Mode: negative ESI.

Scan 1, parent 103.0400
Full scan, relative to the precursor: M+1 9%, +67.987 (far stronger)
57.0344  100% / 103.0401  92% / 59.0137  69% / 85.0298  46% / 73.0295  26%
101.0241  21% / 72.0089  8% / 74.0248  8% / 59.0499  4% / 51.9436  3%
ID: The ion is C4H7O3-. Eluted at 714 s. CE 40.
Peak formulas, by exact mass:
57.0344: C3H5O- (loss of CH2O2)
59.0137: C2H3O2- (loss of C2H4O)
59.0499: C3H7O- (loss of CO2)
73.0295: C3H5O2- (loss of CH2O)
85.0298: C4H5O2- (loss of H2O)
103.0401: C4H7O3- precursor

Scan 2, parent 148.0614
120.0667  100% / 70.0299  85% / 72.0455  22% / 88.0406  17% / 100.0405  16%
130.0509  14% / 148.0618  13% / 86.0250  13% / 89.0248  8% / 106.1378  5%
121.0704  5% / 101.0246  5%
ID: The ion is C5H10NO4-. Eluted at 715 s. CE 40.
Peak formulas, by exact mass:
70.0299: C3H4NO- (loss of C2H6O3)
72.0455: C3H6NO- (loss of C2H4O3)
86.0250: C3H4NO2- (loss of C2H6O2)
88.0406: C3H6NO2- (loss of C2H4O2)
89.0248: C3H5O3- (loss of C2H5NO)
100.0405: C4H6NO2- (loss of CH4O2)
101.0246: C4H5O3- (loss of CH5NO)
120.0667: C4H10NO3- (loss of CO)
130.0509: C5H8NO3- (loss of H2O)
148.0618: C5H10NO4- precursor

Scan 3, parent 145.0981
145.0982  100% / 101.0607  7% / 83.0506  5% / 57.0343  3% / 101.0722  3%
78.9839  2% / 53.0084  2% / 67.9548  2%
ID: The ion is C6H13N2O2-. Eluted at 724 s. CE 40.
Peak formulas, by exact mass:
57.0343: C3H5O- (loss of C3H8N2O)
83.0506: C5H7O- (loss of CH6N2O)
101.0607: C5H9O2- (loss of CH4N2)
101.0722: C4H9N2O- (loss of C2H4O)
145.0982: C6H13N2O2- precursor

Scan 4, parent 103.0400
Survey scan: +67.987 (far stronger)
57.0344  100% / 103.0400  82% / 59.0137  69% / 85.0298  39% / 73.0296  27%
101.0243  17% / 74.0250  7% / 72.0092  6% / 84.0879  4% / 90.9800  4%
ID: The ion is C4H7O3-. Eluted at 725 s. CE 40.
Peak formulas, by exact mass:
57.0344: C3H5O- (loss of CH2O2)
59.0137: C2H3O2- (loss of C2H4O)
73.0296: C3H5O2- (loss of CH2O)
85.0298: C4H5O2- (loss of H2O)
103.0400: C4H7O3- precursor

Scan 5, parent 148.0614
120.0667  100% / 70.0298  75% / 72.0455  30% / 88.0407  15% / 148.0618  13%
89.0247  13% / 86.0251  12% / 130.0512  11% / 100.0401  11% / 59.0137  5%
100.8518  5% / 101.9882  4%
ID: The ion is C5H10NO4-. Eluted at 730 s. CE 40.
Peak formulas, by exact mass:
59.0137: C2H3O2- (loss of C3H7NO2)
70.0298: C3H4NO- (loss of C2H6O3)
72.0455: C3H6NO- (loss of C2H4O3)
86.0251: C3H4NO2- (loss of C2H6O2)
88.0407: C3H6NO2- (loss of C2H4O2)
89.0247: C3H5O3- (loss of C2H5NO)
100.0401: C4H6NO2- (loss of CH4O2)
120.0667: C4H10NO3- (loss of CO)
130.0512: C5H8NO3- (loss of H2O)
148.0618: C5H10NO4- precursor

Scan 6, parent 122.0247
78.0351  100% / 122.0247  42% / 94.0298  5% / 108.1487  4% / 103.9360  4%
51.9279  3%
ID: C6H4NO2-; most likely C6H5NO2 as [M-H]-. No structure assigned. Eluted at 732 s. CE 40.
Structure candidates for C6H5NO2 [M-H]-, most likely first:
nicotinic acid, O=C(O)c1cccnc1, p=30%
Isonicotinic acid, O=C(O)c1ccncc1, p=8%
none of these, p=62%
Peak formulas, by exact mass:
78.0351: C5H4N- (loss of CO2)
94.0298: C5H4NO- (loss of CO)
122.0247: C6H4NO2- precursor

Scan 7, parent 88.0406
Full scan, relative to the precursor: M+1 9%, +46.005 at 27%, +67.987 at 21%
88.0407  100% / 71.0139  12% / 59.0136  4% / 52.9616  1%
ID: The ion is C3H6NO2-. Eluted at 735 s. CE 40.
Peak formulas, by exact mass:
59.0136: C2H3O2- (loss of CH3N)
71.0139: C3H3O2- (loss of NH3)
88.0407: C3H6NO2- precursor

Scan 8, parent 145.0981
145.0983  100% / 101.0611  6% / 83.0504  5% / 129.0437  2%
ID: The ion is C6H13N2O2-. Eluted at 735 s. CE 40.
Peak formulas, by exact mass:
83.0504: C5H7O- (loss of CH6N2O)
101.0611: C5H9O2- (loss of CH4N2)
145.0983: C6H13N2O2- precursor

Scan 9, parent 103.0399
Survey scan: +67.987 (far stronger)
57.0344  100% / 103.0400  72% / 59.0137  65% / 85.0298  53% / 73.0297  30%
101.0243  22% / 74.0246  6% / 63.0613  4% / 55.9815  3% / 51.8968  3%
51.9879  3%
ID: The ion is C4H7O3-. Eluted at 737 s. CE 40.
Peak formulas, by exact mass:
57.0344: C3H5O- (loss of CH2O2)
59.0137: C2H3O2- (loss of C2H4O)
73.0297: C3H5O2- (loss of CH2O)
85.0298: C4H5O2- (loss of H2O)
103.0400: C4H7O3- precursor

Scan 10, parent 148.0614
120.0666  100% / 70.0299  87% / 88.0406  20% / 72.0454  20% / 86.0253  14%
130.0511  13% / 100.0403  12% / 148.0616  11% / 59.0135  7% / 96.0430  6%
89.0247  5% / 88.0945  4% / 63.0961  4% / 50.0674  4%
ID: The ion is C5H10NO4-. Eluted at 743 s. CE 40.
Peak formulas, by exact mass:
59.0135: C2H3O2- (loss of C3H7NO2)
70.0299: C3H4NO- (loss of C2H6O3)
72.0454: C3H6NO- (loss of C2H4O3)
86.0253: C3H4NO2- (loss of C2H6O2)
88.0406: C3H6NO2- (loss of C2H4O2)
89.0247: C3H5O3- (loss of C2H5NO)
100.0403: C4H6NO2- (loss of CH4O2)
120.0666: C4H10NO3- (loss of CO)
130.0511: C5H8NO3- (loss of H2O)
148.0616: C5H10NO4- precursor

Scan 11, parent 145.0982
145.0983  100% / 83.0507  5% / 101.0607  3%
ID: The ion is C6H13N2O2-. Eluted at 747 s. CE 40.
Peak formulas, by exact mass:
83.0507: C5H7O- (loss of CH6N2O)
101.0607: C5H9O2- (loss of CH4N2)
145.0983: C6H13N2O2- precursor

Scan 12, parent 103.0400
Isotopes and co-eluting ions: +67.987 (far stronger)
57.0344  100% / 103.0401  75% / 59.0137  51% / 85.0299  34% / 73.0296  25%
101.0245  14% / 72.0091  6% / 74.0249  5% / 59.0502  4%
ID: The ion is C4H7O3-. Eluted at 750 s. CE 40.
Peak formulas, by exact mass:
57.0344: C3H5O- (loss of CH2O2)
59.0137: C2H3O2- (loss of C2H4O)
59.0502: C3H7O- (loss of CO2)
73.0296: C3H5O2- (loss of CH2O)
85.0299: C4H5O2- (loss of H2O)
103.0401: C4H7O3- precursor

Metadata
Sample origin: Mus musculus
Mass spectrometer: Thermo Q Exactive Orbitrap
Sample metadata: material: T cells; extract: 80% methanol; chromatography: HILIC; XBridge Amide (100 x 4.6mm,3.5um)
